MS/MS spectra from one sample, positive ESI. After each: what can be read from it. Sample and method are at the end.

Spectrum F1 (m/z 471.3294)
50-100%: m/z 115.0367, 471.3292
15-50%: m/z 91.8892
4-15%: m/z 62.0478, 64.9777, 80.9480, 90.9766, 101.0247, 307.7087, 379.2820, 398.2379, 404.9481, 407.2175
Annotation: No annotation. Observed at 4.6 min.

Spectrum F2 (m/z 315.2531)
50-100%: m/z 67.0546 [C5H7+], 81.0700 [C6H9+], 95.0855 [C7H11+], 109.1013 [C8H13+], 279.2318 [C18H31O2+ (loss of 2 H2O)]
15-50%: m/z 69.0702 [C5H9+], 83.0856 [C6H11+], 93.0700 [C7H9+], 107.0856 [C8H11+], 121.1014 [C9H13+ (loss of C9H22O4)], 123.1170 [C9H15+ (loss of C9H20O4)], 135.1171 [C10H15+ (loss of C8H20O4)], 147.1171 [C11H15+ (loss of C7H20O4)], 161.1325 [C12H17+ (loss of C6H18O4)], 261.2211 [C18H29O+ (loss of 3 H2O)]
4-15%: m/z 55.0547 [C4H7+], 71.0494 [C4H7O+], 79.0544 [C6H7+], 85.0649 [C5H9O+], 91.0542 [C7H7+], 96.0889, 97.1013 [C7H13+], 105.0700 [C8H9+], 119.0858 [C9H11+ (loss of C9H24O4)], 131.0859 [C10H11+ (loss of C8H24O4)], 133.1015 [C10H13+ (loss of C8H22O4)], 137.1328 [C10H17+ (loss of C8H18O4)], 145.1014 [C11H13+ (loss of C7H22O4)], 149.1326 [C11H17+ (loss of C7H18O4)], 165.1275 [C11H17O+ (loss of C7H18O3)], 173.1175 [C9H17O3+ (loss of C9H18O)], 173.1327 [C13H17+ (loss of C5H18O4)], 179.1433, 243.2108 [C18H27+ (loss of H8O4)], 280.2352, 297.2426 [C18H33O3+ (loss of H2O)]
Annotation: C18H35O4+; most likely C18H34O4 as [M+H]+. No structure assigned. Observed at 4.6 min.
Candidates for C18H34O4 [M+H]+, with the chance of each: 11% 18-hydroxy-(9,10)-epoxy-octadecanoate, O=C(O)CCCCCCCC1OC1CCCCCCCCO; 89% other

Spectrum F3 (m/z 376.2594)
50-100%: m/z 376.2597 [C21H34N3O3+ precursor]
4-15%: m/z 57.0704 [C4H9+], 209.1289 [C11H17N2O2+ (loss of C10H17NO)], 292.2016 [C16H26N3O2+ (loss of C5H8O)], 293.1863 [C16H25N2O3+ (loss of C5H9N)], 302.1867 [C17H24N3O2+ (loss of C4H10O)]
0-4%: m/z 58.0737, 62.0565, 64.9564, 87.9131, 91.8902, 93.9938, 95.9818, 126.0553 [C6H8NO2+], 194.8605, 210.1124 [C11H16NO3+ (loss of C10H18N2)], 215.9365, 218.1288 [C12H16N3O+ (loss of C9H18O2)], 219.1132 [C12H15N2O2+ (loss of C9H19NO)], 275.1760 [C16H23N2O2+ (loss of C5H11NO)], 275.1888, 276.1799, 279.8806, 294.1888, 303.1899, 358.2491 [C21H32N3O2+ (loss of H2O)]
Annotation: Composition C21H34N3O3+; not identified further. Observed at 4.6 min.

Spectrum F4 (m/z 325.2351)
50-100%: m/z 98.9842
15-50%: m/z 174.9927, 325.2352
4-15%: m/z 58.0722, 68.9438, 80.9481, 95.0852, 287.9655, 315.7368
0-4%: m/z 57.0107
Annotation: Not annotated. Observed at 4.6 min.

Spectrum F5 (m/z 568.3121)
50-100%: m/z 151.0756 [C9H11O2+]
4-15%: m/z 141.0186 [C6H5O4+], 152.0790, 175.0756 [C11H11O2+], 191.1072 [C12H15O2+], 201.1645 [C15H21+], 217.0860 [C13H13O3+], 247.0975 [C14H15O4+], 291.0864 [C15H15O6+], 357.2426 [C23H33O3+]
0-4%: m/z 50.0372, 80.0378, 81.0700, 92.0244, 95.0857, 130.1308, 133.1012, 145.8278, 165.0916, 237.1841, 258.7321, 433.1669, 455.0833, 564.9994
Annotation: C29H46NO10+; most likely C29H42O10 as [M+NH4]+. No structure assigned. Observed at 4.5 min.

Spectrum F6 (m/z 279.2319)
50-100%: m/z 67.0546 [C5H7+], 81.0700 [C6H9+ (loss of C12H22O2)], 95.0856 [C7H11+ (loss of C11H20O2)], 109.1014 [C8H13+ (loss of C10H18O2)], 279.2319 [C18H31O2+ precursor]
15-50%: m/z 69.0702 [C5H9+], 83.0857 [C6H11+ (loss of C12H20O2)], 107.0856 [C8H11+ (loss of C10H20O2)], 121.1014 [C9H13+ (loss of C9H18O2)], 123.1170 [C9H15+ (loss of C9H16O2)], 135.1171 [C10H15+ (loss of C8H16O2)], 147.1171 [C11H15+ (loss of C7H16O2)], 161.1325 [C12H17+ (loss of C6H14O2)], 261.2214 [C18H29O+ (loss of H2O)]
4-15%: m/z 55.0547 [C4H7+], 79.0544 [C6H7+], 80.9480, 82.0734, 85.0648 [C5H9O+ (loss of C13H22O)], 91.0542 [C7H7+ (loss of C11H24O2)], 93.0699 [C7H9+ (loss of C11H22O2)], 96.0890, 97.0648 [C6H9O+ (loss of C12H22O)], 97.1013 [C7H13+ (loss of C11H18O2)], 105.0701 [C8H9+ (loss of C10H22O2)], 119.0858 [C9H11+ (loss of C9H20O2)], 131.0860 [C10H11+ (loss of C8H20O2)], 133.1014 [C10H13+ (loss of C8H18O2)], 137.1327 [C10H17+ (loss of C8H14O2)], 145.1016 [C11H13+ (loss of C7H18O2)], 149.1325 [C11H17+ (loss of C7H14O2)], 159.1169, 163.1482 [C12H19+ (loss of C6H12O2)], 165.1275 [C11H17O+ (loss of C7H14O)], 173.1329, 243.2108 [C18H27+ (loss of 2 H2O)]
Annotation: Composition C18H31O2+; not identified further. Class: Fatty Acyls. May be an in-source fragment. Observed at 4.6 min.

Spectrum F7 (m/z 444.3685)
50-100%: m/z 85.0285 [C4H5O2+]
15-50%: m/z 444.3695 [C25H50NO5+ precursor]
4-15%: m/z 51.0228 [C4H3+], 58.0078, 58.0428, 60.0813 [C3H10N+], 91.8893, 97.9577, 101.0299, 111.0097, 144.1023 [C7H14NO2+], 151.0352, 154.8121, 163.0686, 271.2056
Annotation: CAR 18:0;O, C25H49NO5, [M+H]+; acylcarnitine by its class-specific fragments. The places of the oxygens and of any double bond are not determined. Observed at 4.6 min.

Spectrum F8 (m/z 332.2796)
50-100%: m/z 67.0546 [C5H7+], 81.0701 [C6H9+], 95.0856 [C7H11+], 109.1014 [C8H13+], 279.2319 [C18H31O2+ (loss of 2 H2O + NH3)]
15-50%: m/z 71.0495 [C4H7O+], 83.0857 [C6H11+], 85.0649 [C5H9O+], 121.1014 [C9H13+], 123.1170 [C9H15+], 133.1015 [C10H13+ (loss of C8H25NO4)], 161.1326 [C12H17+ (loss of C6H21NO4)], 173.1175 [C9H17O3+ (loss of C9H21NO)], 243.2112 [C18H27+ (loss of H11NO4)], 261.2215 [C18H29O+ (loss of H9NO3)]
4-15%: m/z 69.0702 [C5H9+], 79.0545 [C6H7+], 93.0701 [C7H9+], 96.0890, 97.1013 [C7H13+], 99.0804 [C6H11O+], 107.0857 [C8H11+], 119.0859 [C9H11+], 128.9538, 135.1172 [C10H15+ (loss of C8H23NO4)], 137.1330 [C10H17+ (loss of C8H21NO4)], 145.1015 [C11H13+ (loss of C7H25NO4)], 147.1171 [C11H15+ (loss of C7H23NO4)], 149.1328 [C11H17+ (loss of C7H21NO4)], 155.1070 [C9H15O2+ (loss of C9H23NO2)], 159.1171 [C12H15+ (loss of C6H23NO4)], 165.1278 [C11H17O+ (loss of C7H21NO3)], 173.1328 [C13H17+ (loss of C5H21NO4)], 179.1436 [C12H19O+ (loss of C6H19NO3)], 187.1487, 280.2357
Annotation: C18H38NO4+; most likely C18H34O4 as [M+NH4]+. No structure assigned. Observed at 4.6 min.

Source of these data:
Sample origin: Mus musculus
Acquired on: Q Exactive
Study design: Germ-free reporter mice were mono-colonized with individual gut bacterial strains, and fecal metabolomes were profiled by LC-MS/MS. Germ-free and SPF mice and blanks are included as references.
Run details: material: feces
Study: Mono-Colonized GF Reporter Mice
